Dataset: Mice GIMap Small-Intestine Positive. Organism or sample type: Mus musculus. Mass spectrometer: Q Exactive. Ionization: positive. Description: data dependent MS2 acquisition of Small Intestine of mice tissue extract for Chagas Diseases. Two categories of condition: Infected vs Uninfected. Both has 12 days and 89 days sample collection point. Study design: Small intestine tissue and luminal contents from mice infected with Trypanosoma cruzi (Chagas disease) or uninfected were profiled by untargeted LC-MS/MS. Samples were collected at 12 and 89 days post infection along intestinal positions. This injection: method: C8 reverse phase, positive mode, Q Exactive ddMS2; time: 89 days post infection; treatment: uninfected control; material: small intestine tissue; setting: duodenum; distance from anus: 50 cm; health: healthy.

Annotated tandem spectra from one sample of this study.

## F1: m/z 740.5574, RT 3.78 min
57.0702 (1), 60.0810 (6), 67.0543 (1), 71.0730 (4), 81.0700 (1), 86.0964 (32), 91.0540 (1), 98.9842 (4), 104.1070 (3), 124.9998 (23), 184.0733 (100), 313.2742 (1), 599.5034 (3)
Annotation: Level 3: PC O-34:4 | C42H78NO7P | [M+H]+.
Assigned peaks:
60.0810 = C3H10N+
86.0964 = C5H12N+
124.9998 = C2H6O4P+
184.0733 = C5H15NO4P+

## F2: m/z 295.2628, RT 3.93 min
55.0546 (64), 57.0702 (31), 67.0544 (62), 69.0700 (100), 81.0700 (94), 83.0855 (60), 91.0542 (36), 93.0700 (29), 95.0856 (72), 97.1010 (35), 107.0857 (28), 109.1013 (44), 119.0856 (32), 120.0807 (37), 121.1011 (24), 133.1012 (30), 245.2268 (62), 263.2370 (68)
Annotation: Unassigned.

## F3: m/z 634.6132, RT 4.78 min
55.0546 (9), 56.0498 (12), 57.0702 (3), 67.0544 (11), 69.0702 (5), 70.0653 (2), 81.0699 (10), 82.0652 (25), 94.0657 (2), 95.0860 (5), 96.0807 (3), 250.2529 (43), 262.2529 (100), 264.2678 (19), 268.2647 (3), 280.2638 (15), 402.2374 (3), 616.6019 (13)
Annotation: Ion C41H80NO3+, likely [M+H]+ of C41H79NO3; structure open. Likely class: Fatty Acyls.
Assigned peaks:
55.0546 = C4H7+
56.0498 = C3H6N+
67.0544 = C5H7+
69.0702 = C5H9+
81.0699 = C6H9+
82.0652 = C5H8N+
95.0860 = C7H11+
250.2529 = C17H32N+
262.2529 = C18H32N+
264.2678 = C18H34N+
280.2638 = C18H34NO+
616.6019 = C41H78NO2+ (loss of H2O)

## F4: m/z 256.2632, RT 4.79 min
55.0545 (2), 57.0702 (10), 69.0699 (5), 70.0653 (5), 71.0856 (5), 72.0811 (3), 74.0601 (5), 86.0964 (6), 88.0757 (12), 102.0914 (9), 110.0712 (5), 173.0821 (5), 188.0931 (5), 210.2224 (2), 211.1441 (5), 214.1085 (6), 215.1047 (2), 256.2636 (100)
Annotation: The ion is C16H34NO+.
Assigned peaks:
55.0545 = C4H7+
57.0702 = C4H9+
69.0699 = C5H9+
70.0653 = C4H8N+
71.0856 = C5H11+
72.0811 = C4H10N+
74.0601 = C3H8NO+
86.0964 = C5H12N+
88.0757 = C4H10NO+
102.0914 = C5H12NO+
210.2224 = C14H28N+ (loss of C2H6O)
256.2636 = C16H34NO+ (precursor)
Structure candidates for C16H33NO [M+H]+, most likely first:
11% Palmitamide, CCCCCCCCCCCCCCCC(N)=O
89% none of these

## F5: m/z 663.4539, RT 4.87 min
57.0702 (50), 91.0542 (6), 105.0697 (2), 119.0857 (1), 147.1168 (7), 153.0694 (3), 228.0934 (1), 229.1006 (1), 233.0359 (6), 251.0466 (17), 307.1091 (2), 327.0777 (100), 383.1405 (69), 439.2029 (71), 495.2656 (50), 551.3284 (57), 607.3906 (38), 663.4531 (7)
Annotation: Unassigned.

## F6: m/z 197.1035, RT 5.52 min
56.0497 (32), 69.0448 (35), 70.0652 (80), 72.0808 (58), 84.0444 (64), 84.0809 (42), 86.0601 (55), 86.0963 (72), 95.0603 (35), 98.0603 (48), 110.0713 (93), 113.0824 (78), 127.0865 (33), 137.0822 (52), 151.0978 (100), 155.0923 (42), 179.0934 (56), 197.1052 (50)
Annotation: Unknown.

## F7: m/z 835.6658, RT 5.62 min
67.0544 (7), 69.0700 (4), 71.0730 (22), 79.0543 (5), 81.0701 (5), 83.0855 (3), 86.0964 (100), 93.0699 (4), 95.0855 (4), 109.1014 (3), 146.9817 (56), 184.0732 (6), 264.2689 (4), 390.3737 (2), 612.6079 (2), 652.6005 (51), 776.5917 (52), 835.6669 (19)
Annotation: [M+Na]+ of SM 42:2;O2, C47H93N2O6P.
Assigned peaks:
67.0544 = C5H7+
69.0700 = C5H9+
79.0543 = C6H7+
81.0701 = C6H9+
86.0964 = C5H12N+
95.0855 = C7H11+
146.9817 = C2H5NaO4P+
776.5917 = C44H84NNaO6P+ (loss of C3H9N)
835.6669 = C47H93N2NaO6P+ (precursor)
